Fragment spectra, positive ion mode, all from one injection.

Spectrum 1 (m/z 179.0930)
{137.0826 / 100% [C6H9N4+ loss of C2H2O]; 179.0933 / 23% [precursor]; 95.0604 / 19% [C5H7N2+ loss of C3H4N2O]; 161.0825 / 16% [C8H9N4+ loss of H2O]; 136.0873 / 15% [C7H10N3+ loss of HNCO]; 97.0396 / 9% [C4H5N2O+ loss of C4H6N2]; 56.0136 / 8% [C2H2NO+]; 110.0715 / 8% [C5H8N3+ loss of C3H3NO]; 96.0556 / 7% [C4H6N3+ loss of C4H5NO]; 138.1029 / 6%; 162.1025 / 6%; 120.0557 / 6% [C6H6N3+ loss of C2H5NO]; 68.0499 / 4% [C4H6N+]; 138.0862 / 4%; 122.0715 / 4%; 112.0874 / 3%; 151.0980 / 3%; 137.1067 / 3%; 69.0452 / 3%; 124.0870 / 3%; 97.0761 / 3%; 121.0763 / 3%}
Which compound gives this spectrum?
Ion formula C8H11N4O+; adduct and structure open. Observed at 8.8 min.

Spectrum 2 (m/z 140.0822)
{98.0714 / 100% [C4H8N3+ loss of C2H2O]; 122.0715 / 43% [C6H8N3+ loss of H2O]; 58.0293 / 42% [C2H4NO+ loss of C4H6N2]; 140.0822 / 30% [precursor]; 99.0556 / 16% [C4H7N2O+ loss of C2H3N]; 81.0449 / 15% [C4H5N2+ loss of C2H5NO]; 97.0764 / 14% [C5H9N2+ loss of HNCO]; 116.9722 / 13%; 123.0917 / 12%; 95.0604 / 12% [C5H7N2+ loss of CH3NO]; 98.0478 / 11%; 57.0453 / 10% [C2H5N2+ loss of C4H5NO]; 82.0653 / 6% [C5H8N+ loss of CH2N2O]; 99.0917 / 5%; 58.0657 / 5% [C3H8N+ loss of C3H2N2O]; 56.0500 / 5% [C3H6N+ loss of C3H4N2O]; 112.0873 / 5% [C5H10N3+ loss of CO]; 71.0608 / 4% [C3H7N2+ loss of C3H3NO]; 70.0655 / 4%; 57.0214 / 3%; 59.0608 / 3%; 98.9613 / 3%}
What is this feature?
Ion formula C6H10N3O+; adduct and structure open. Observed at 8.8 min.

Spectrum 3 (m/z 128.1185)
{111.0919 / 100% [C6H11N2+ loss of NH3]; 70.0655 / 46% [C4H8N+ loss of C2H6N2]; 85.0762 / 28% [C4H9N2+ loss of C2H5N]; 128.1186 / 18% [precursor]; 59.0609 / 16% [C2H7N2+ loss of C4H7N]; 60.0449 / 8%; 83.0609 / 6% [C4H7N2+ loss of C2H7N]; 84.0810 / 4% [C5H10N+ loss of CH4N2]; 86.0714 / 2%}
Which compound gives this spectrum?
Ion formula C6H14N3+; adduct and structure open. Observed at 8.5 min.
Chance of each structure for C6H13N3 [M+H]+: 2-(2-methyl-4,5-dihydroimidazol-1-yl)ethanamine, CC1=NCCN1CCN, p=10% | something else, p=90%

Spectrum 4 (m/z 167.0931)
{125.0826 / 100% [C5H9N4+ loss of C2H2O]; 124.0873 / 54% [C6H10N3+ loss of HNCO]; 167.0920 / 15% [precursor]; 150.1027 / 14%; 109.0764 / 10% [C6H9N2+ loss of CH2N2O]; 111.0919 / 7% [C6H11N2+ loss of CN2O]; 59.0608 / 6% [C2H7N2+]; 122.0714 / 5% [C6H8N3+ loss of CH3NO]; 149.0822 / 5% [C7H9N4+ loss of H2O]; 126.1027 / 4%; 70.0654 / 4% [C4H8N+ loss of C3H3N3O]; 85.0762 / 4%; 97.0761 / 3%; 138.1025 / 3%; 56.0502 / 3%; 139.1123 / 3%; 89.0603 / 3%; 109.0647 / 3%; 151.0711 / 3%; 84.0809 / 3%; 83.0612 / 2%; 63.0237 / 2%}
Identity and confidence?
C7H11N4O+; most likely C7H10N4O as [M+H]+. No structure assigned. Likely class: Organonitrogen compounds. Observed at 8.3 min.
Chance of each structure for C7H10N4O [M+H]+: CC(=O)Nc1nc(C)nc(C)n1 (in silico), p=6% | CC(=O)Nc1nnc(C)c(C)n1 (in silico), p=5% | N-[6-(methylamino)pyrimidin-4-yl]acetamide, CNc1cc(NC(C)=O)ncn1, p=4% | something else, p=85%

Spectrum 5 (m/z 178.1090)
{137.0826 / 100% [C6H9N4+ loss of C2H3N]; 178.1090 / 28% [precursor]; 161.0823 / 27% [C8H9N4+ loss of NH3]; 95.0607 / 24% [C5H7N2+ loss of C3H5N3]; 136.0872 / 18% [C7H10N3+ loss of CH2N2]; 96.0556 / 13% [C4H6N3+ loss of C4H6N2]; 110.0714 / 12% [C5H8N3+ loss of C3H4N2]; 120.0558 / 11% [C6H6N3+ loss of C2H6N2]; 97.0395 / 6%; 68.0499 / 5% [C4H6N+]; 59.0610 / 5% [C2H7N2+]; 83.0606 / 5% [C4H7N2+ loss of C4H5N3]; 56.0138 / 5%; 97.0764 / 4%; 69.0449 / 4%; 135.0665 / 4%; 109.0768 / 3%; 138.0664 / 3%; 151.0982 / 3%; 78.9919 / 3%; 107.9957 / 2%; 124.0886 / 2%}
Which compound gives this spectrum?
Ion formula C8H12N5+; adduct and structure open. Observed at 8.4 min.

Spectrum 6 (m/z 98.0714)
{98.0715 / 100% [precursor]; 81.0450 / 96% [C4H5N2+ loss of NH3]; 57.0453 / 34% [C2H5N2+ loss of C2H3N]; 54.0344 / 26% [C3H4N+ loss of CH4N2]; 82.0483 / 8%; 71.0608 / 4%; 82.0653 / 3%; 56.0500 / 3%}
What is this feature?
Ion formula C4H8N3+; adduct and structure open. Observed at 8.1 min.

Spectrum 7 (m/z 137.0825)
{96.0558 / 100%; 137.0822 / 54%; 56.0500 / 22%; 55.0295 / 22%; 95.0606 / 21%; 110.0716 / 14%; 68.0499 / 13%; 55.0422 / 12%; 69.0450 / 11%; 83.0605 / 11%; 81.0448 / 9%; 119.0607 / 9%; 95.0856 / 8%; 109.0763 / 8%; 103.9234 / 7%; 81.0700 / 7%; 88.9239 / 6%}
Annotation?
Not annotated. Observed at 8.1 min.

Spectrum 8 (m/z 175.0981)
{135.0794 / 100% [C7H9N3+•]; 82.0528 / 68%; 134.0719 / 57% [C7H8N3+ loss of C2H3N]; 175.0978 / 49% [precursor]; 95.0603 / 24% [C5H7N2+ loss of C4H4N2]; 94.0527 / 24% [C5H6N2+•]; 135.0670 / 17% [C6H7N4+ loss of C3H4]; 161.0824 / 16% [C8H9N4+ loss of CH2]; 83.0604 / 12% [C4H7N2+ loss of C5H4N2]; 93.0449 / 11% [C5H5N2+ loss of C4H6N2]; 66.0343 / 11% [C4H4N+]; 86.0235 / 11%; 159.0672 / 10% [C8H7N4+ loss of CH4]; 108.0683 / 10%; 136.0870 / 9% [C7H10N3+ loss of C2HN]; 148.0871 / 9% [C8H10N3+ loss of HCN]; 94.0400 / 9% [C4H4N3+ loss of C5H7N]; 107.0611 / 8% [C6H7N2+ loss of C3H4N2]; 120.0560 / 8% [C6H6N3+ loss of C3H5N]; 123.0791 / 7%; 97.0763 / 6% [C5H9N2+ loss of C4H2N2]; 136.0743 / 6%}
Annotation?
Ion formula C9H11N4+; adduct and structure open. Observed at 8.8 min.

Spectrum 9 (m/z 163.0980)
{123.0795 / 100% [C6H9N3+•]; 82.0528 / 92%; 122.0716 / 58% [C6H8N3+ loss of C2H3N]; 81.0450 / 57% [C4H5N2+ loss of C4H6N2]; 163.0980 / 44% [precursor]; 54.0344 / 44% [C3H4N+]; 83.0242 / 30%; 124.0884 / 22%; 140.0822 / 16%; 136.0875 / 9% [C7H10N3+ loss of HCN]; 124.0511 / 9%; 148.0871 / 8%; 83.0561 / 7%; 83.0607 / 7% [C4H7N2+ loss of C4H4N2]; 95.0605 / 4% [C5H7N2+ loss of C3H4N2]; 98.0715 / 4% [C4H8N3+ loss of C4H3N]; 55.0377 / 3%; 105.0337 / 3%; 107.0608 / 3%; 141.0858 / 2%; 147.0664 / 2%}
Annotation?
Ion formula C8H11N4+; adduct and structure open. Observed at 8.7 min.

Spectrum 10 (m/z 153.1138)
{112.0872 / 100% [C5H10N3+ loss of C2H3N]; 153.1138 / 67% [precursor]; 112.0508 / 62%; 136.0874 / 40% [C7H10N3+ loss of NH3]; 111.0919 / 36% [C6H11N2+ loss of CH2N2]; 110.0717 / 34% [C5H8N3+ loss of C2H5N]; 111.0799 / 20%; 111.0670 / 20% [C4H7N4+ loss of C3H6]; 85.0398 / 19%; 95.0606 / 15% [C5H7N2+ loss of C2H6N2]; 70.0405 / 14%; 70.0655 / 14% [C4H8N+ loss of C3H5N3]; 85.0762 / 12% [C4H9N2+ loss of C3H4N2]; 109.0762 / 9% [C6H9N2+ loss of CH4N2]; 71.0608 / 8% [C3H7N2+ loss of C4H6N2]; 59.0608 / 6% [C2H7N2+ loss of C5H6N2]; 72.0448 / 6%; 89.0021 / 5%; 68.0498 / 5% [C4H6N+ loss of C3H7N3]; 95.0241 / 4%; 88.0045 / 4%; 97.0764 / 4%}
What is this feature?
Ion formula C7H13N4+; adduct and structure open. Observed at 8.5 min.

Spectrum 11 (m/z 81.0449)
{54.0344 / 100% [C3H4N+ loss of HCN]; 81.0450 / 56% [precursor]; 54.0038 / 2%}
What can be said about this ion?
Ion formula C4H5N2+; adduct and structure open. Possibly formed in the source. Observed at 8.2 min.

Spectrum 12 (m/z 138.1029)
{138.1028 / 100% [precursor]; 56.0500 / 46% [C3H6N+ loss of C4H6N2]; 97.0762 / 26% [C5H9N2+ loss of C2H3N]; 96.0557 / 24% [C4H6N3+ loss of C3H6]; 98.0715 / 23% [C4H8N3+ loss of C3H4]; 121.0762 / 20% [C7H9N2+ loss of NH3]; 95.0604 / 10% [C5H7N2+ loss of C2H5N]; 81.0449 / 10% [C4H5N2+ loss of C3H7N]; 83.0605 / 9% [C4H7N2+ loss of C3H5N]; 98.0474 / 9%; 122.0712 / 8% [C6H8N3+ loss of CH4]; 55.0423 / 7%; 69.0450 / 6% [C3H5N2+ loss of C4H7N]; 82.0654 / 5% [C5H8N+ loss of C2H4N2]; 70.0655 / 5% [C4H8N+ loss of C3H4N2]; 97.0400 / 5%; 111.0919 / 5% [C6H11N2+ loss of HCN]; 110.0716 / 5% [C5H8N3+ loss of C2H4]; 58.0656 / 4% [C3H8N+ loss of C4H4N2]; 96.0810 / 4% [C6H10N+ loss of CH2N2]; 55.0295 / 4% [C2H3N2+ loss of C5H9N]; 98.0841 / 4%}
What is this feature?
Ion formula C7H12N3+; adduct and structure open. Observed at 8.7 min.

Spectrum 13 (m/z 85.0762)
{85.0762 / 100% [precursor]; 68.0499 / 19% [C4H6N+ loss of NH3]; 52.0508 / 6%; 57.0775 / 6%}
Annotation?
C4H9N2+; most likely C4H8N2 as [M+H]+. No structure assigned. Observed at 7.9 min.
Chance of each structure for C4H8N2 [M+H]+: cyclobut-2-ene-1,1-diamine, NC1(N)C=CC1, p=4% | 4-aminobutanenitrile, N#CCCCN, p=4% | 2-(azirin-1-yl)ethanamine, NCCN1C=C1 (in silico), p=3% | something else, p=89%

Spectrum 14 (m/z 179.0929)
{137.0826 / 100% [C6H9N4+ loss of C2H2O]; 179.0930 / 18% [precursor]; 95.0606 / 17% [C5H7N2+ loss of C3H4N2O]; 161.0826 / 9% [C8H9N4+ loss of H2O]; 136.0870 / 8% [C7H10N3+ loss of HNCO]; 97.0399 / 7% [C4H5N2O+ loss of C4H6N2]; 110.0716 / 6% [C5H8N3+ loss of C3H3NO]; 97.0764 / 4%; 96.0558 / 4%; 138.1028 / 3%; 138.0656 / 3%; 56.0138 / 3%; 151.0976 / 3%; 87.0339 / 2%}
What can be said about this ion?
C8H11N4O+; most likely C8H10N4O as [M+H]+. No structure assigned. Observed at 8.2 min.
Chance of each structure for C8H10N4O [M+H]+: N-[(Z)-1-pyrazin-2-ylethylideneamino]acetamide, CC(=O)NN=C(C)c1cnccn1, p=11% | something else, p=89%

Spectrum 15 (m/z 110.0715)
{71.0608 / 100% [C3H7N2+ loss of C2HN]; 70.0655 / 89% [C4H8N+ loss of CN2]; 69.0452 / 29% [C3H5N2+ loss of C2H3N]; 85.0763 / 29%; 95.0606 / 25%; 68.0499 / 25% [C4H6N+ loss of CH2N2]; 58.0533 / 21%; 110.0715 / 16% [precursor]; 54.0343 / 16% [C3H4N+ loss of C2H4N2]; 56.0501 / 13% [C3H6N+ loss of C2H2N2]; 83.0608 / 13% [C4H7N2+ loss of HCN]; 81.0450 / 10% [C4H5N2+ loss of CH3N]; 97.0633 / 9%; 58.0477 / 8%}
Best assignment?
Ion formula C5H8N3+; adduct and structure open. Observed at 8.1 min.

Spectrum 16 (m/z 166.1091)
{124.0874 / 100% [C6H10N3+ loss of CH2N2]; 125.0826 / 93% [C5H9N4+ loss of C2H3N]; 166.1094 / 19% [precursor]; 83.0244 / 18%; 148.0871 / 12%; 83.0605 / 9% [C4H7N2+ loss of C3H5N3]; 149.0820 / 7% [C7H9N4+ loss of NH3]; 150.1027 / 6%; 107.0605 / 6% [C6H7N2+ loss of CH5N3]; 123.0800 / 5%; 109.0765 / 5% [C6H9N2+ loss of CH3N3]; 111.0923 / 5% [C6H11N2+ loss of CHN3]; 122.0718 / 5% [C6H8N3+ loss of CH4N2]; 124.0508 / 4%; 84.0640 / 4%; 123.0911 / 4%; 56.0501 / 4%; 98.0712 / 3%; 97.0767 / 3%; 82.0652 / 3%; 99.9989 / 3%; 74.9582 / 3%}
Which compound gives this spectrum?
Ion formula C7H12N5+; adduct and structure open. Observed at 8.3 min.

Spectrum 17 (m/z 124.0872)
{68.0499 / 100% [C4H6N+ loss of C2H4N2]; 59.0609 / 99% [C2H7N2+ loss of C4H3N]; 85.0763 / 81% [C4H9N2+ loss of C2HN]; 109.0763 / 81%; 84.0446 / 44%; 82.0653 / 38% [C5H8N+ loss of CH2N2]; 83.0606 / 33% [C4H7N2+ loss of C2H3N]; 86.0841 / 32%; 58.0657 / 31% [C3H8N+ loss of C3H2N2]; 70.0654 / 28% [C4H8N+ loss of C2H2N2]; 81.0450 / 24% [C4H5N2+ loss of C2H5N]; 84.0810 / 16% [C5H10N+ loss of CN2]; 56.0500 / 15% [C3H6N+ loss of C3H4N2]; 103.9333 / 15%; 96.0808 / 14%; 84.0639 / 13%; 97.0763 / 13% [C5H9N2+ loss of HCN]; 85.0397 / 12%; 55.8908 / 11%}
Which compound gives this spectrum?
Ion formula C6H10N3+; adduct and structure open. Observed at 8.4 min.

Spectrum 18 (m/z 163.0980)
{124.0874 / 100% [C6H10N3+ loss of C2HN]; 83.0243 / 66%; 125.0821 / 25% [C5H9N4+ loss of C3H2]; 148.0870 / 23%; 122.0716 / 19% [C6H8N3+ loss of C2H3N]; 124.0507 / 18%; 83.0606 / 14% [C4H7N2+ loss of C4H4N2]; 107.0606 / 12% [C6H7N2+ loss of C2H4N2]; 123.0798 / 10%; 81.0450 / 8% [C4H5N2+ loss of C4H6N2]; 54.0345 / 6% [C3H4N+]; 123.0669 / 6% [C5H7N4+ loss of C3H4]; 125.0734 / 5%; 98.0712 / 5% [C4H8N3+ loss of C4H3N]; 97.0759 / 5% [C5H9N2+ loss of C3H2N2]; 138.1028 / 5%; 56.0500 / 5% [C3H6N+]; 59.0608 / 4% [C2H7N2+]; 82.0482 / 4%; 83.0563 / 4%; 123.0917 / 4%; 82.0407 / 3%}
What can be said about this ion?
Ion formula C8H11N4+; adduct and structure open. Observed at 8.3 min.

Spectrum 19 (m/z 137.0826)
{98.0715 / 100% [C4H8N3+ loss of C2HN]; 122.0715 / 42%; 56.0500 / 37% [C3H6N+ loss of C3H3N3]; 98.0476 / 21%; 81.0449 / 17% [C4H5N2+ loss of C2H4N2]; 97.0763 / 16% [C5H9N2+ loss of CN2]; 121.0400 / 13%; 95.0606 / 11% [C5H7N2+ loss of CH2N2]; 57.0453 / 11% [C2H5N2+ loss of C4H4N2]; 97.0653 / 8%; 58.0293 / 7%; 96.0557 / 6% [C4H6N3+ loss of C2H3N]; 122.0795 / 5%; 121.0764 / 5%; 99.0556 / 4%; 110.0711 / 4% [C5H8N3+ loss of HCN]; 94.0652 / 4%; 83.0606 / 4%; 70.0654 / 3%; 73.0343 / 3%; 87.9817 / 3%; 56.9620 / 3%}
What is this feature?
Ion formula C6H9N4+; adduct and structure open. Observed at 8.2 min.

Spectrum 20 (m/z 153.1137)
{112.0872 / 100% [C5H10N3+ loss of C2H3N]; 153.1136 / 70% [precursor]; 110.0716 / 41% [C5H8N3+ loss of C2H5N]; 111.0918 / 39% [C6H11N2+ loss of CH2N2]; 112.0508 / 28%; 136.0875 / 24% [C7H10N3+ loss of NH3]; 111.0802 / 22%; 70.0656 / 21% [C4H8N+ loss of C3H5N3]; 95.0605 / 14% [C5H7N2+ loss of C2H6N2]; 85.0761 / 14% [C4H9N2+ loss of C3H4N2]; 71.0608 / 12% [C3H7N2+ loss of C4H6N2]; 69.0452 / 7% [C3H5N2+ loss of C4H8N2]; 85.0398 / 7%; 111.0673 / 7% [C4H7N4+ loss of C3H6]; 68.0500 / 6% [C4H6N+ loss of C3H7N3]; 58.0655 / 5% [C3H8N+ loss of C4H5N3]; 109.0765 / 4% [C6H9N2+ loss of CH4N2]; 59.0736 / 4%; 59.0608 / 4%; 124.0757 / 3%; 70.0401 / 3%; 97.0764 / 3%}
What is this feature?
Ion formula C7H13N4+; adduct and structure open. Observed at 8.2 min.

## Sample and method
Species: Homo sapiens
Acquired on: Q Exactive
Material: tooth crown (enamel and dentin)
Treatment: no bleaching (control)
Method: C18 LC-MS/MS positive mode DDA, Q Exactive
Project: phase 3 300 human teeth samples
